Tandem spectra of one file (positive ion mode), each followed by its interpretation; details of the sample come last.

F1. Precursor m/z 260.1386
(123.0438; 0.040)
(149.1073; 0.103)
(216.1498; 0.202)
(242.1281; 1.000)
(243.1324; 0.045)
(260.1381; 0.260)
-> Likely formula C14H17N3O2 ([M+H]+, ion C14H18N3O2+). RT = 3.7 min

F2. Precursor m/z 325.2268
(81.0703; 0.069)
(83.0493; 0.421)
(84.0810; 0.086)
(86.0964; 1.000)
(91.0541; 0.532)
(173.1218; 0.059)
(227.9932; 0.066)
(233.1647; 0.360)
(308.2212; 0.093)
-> Ion formula C21H29N2O+; adduct and structure open. Likely class: Carboxylic acids and derivatives. RT = 4.0 min

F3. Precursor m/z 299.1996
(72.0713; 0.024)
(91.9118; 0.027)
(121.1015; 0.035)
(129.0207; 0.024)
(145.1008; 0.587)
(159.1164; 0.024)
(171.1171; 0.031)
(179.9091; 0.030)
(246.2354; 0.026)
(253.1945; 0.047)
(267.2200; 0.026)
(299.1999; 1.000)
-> Ion formula C20H27O2+; adduct and structure open. RT = 5.2 min

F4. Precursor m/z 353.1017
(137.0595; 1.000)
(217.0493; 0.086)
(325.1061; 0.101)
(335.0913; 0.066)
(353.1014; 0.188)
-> Ion formula C20H17O6+; adduct and structure open. RT = 3.5 min

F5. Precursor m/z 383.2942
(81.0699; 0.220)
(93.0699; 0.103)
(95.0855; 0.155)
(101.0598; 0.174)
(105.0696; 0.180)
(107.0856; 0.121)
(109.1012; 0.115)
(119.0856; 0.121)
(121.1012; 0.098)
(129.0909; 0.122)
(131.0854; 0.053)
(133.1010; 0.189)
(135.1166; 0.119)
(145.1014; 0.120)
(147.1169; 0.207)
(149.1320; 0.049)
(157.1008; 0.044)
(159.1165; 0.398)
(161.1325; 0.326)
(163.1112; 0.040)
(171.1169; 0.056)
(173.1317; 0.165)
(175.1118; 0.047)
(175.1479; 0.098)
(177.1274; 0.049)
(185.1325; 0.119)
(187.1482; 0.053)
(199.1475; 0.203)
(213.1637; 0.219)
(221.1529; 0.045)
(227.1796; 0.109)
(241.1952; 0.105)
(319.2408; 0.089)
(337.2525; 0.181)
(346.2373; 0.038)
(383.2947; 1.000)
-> Ion formula C26H39O2+; adduct and structure open. Likely class: Steroids and steroid derivatives. RT = 5.6 min

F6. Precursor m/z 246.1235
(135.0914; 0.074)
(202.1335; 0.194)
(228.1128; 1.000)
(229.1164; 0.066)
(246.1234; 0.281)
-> Likely formula C13H15N3O2 ([M+H]+, ion C13H16N3O2+). RT = 3.2 min

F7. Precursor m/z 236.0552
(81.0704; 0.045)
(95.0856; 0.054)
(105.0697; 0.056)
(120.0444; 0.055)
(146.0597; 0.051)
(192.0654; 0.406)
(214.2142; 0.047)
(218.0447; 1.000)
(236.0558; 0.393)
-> Likely formula C11H9NO5 ([M+H]+, ion C11H10NO5+). RT = 3.1 min

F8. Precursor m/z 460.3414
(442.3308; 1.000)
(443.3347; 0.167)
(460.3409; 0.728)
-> Ion formula C28H46NO4+; adduct and structure open. RT = 5.9 min

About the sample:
Sample origin: Mus musculus
MS platform: Q Exactive
Preparation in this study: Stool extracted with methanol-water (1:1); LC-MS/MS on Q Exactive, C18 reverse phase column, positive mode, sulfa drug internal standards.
Extract: methanol-water (1:1)
Material: stool
Sleep: sleep deprivation
Treatment: BBS (control)
Time: surgery
Method: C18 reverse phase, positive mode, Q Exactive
Strain: C57BL/6N
Latitude and longitude as deposited: 42.06 N, 87.67 W
Dataset: ONR Primary - Stool
Tags: sleep, GNPS, ONR, Stool, Metabolomics
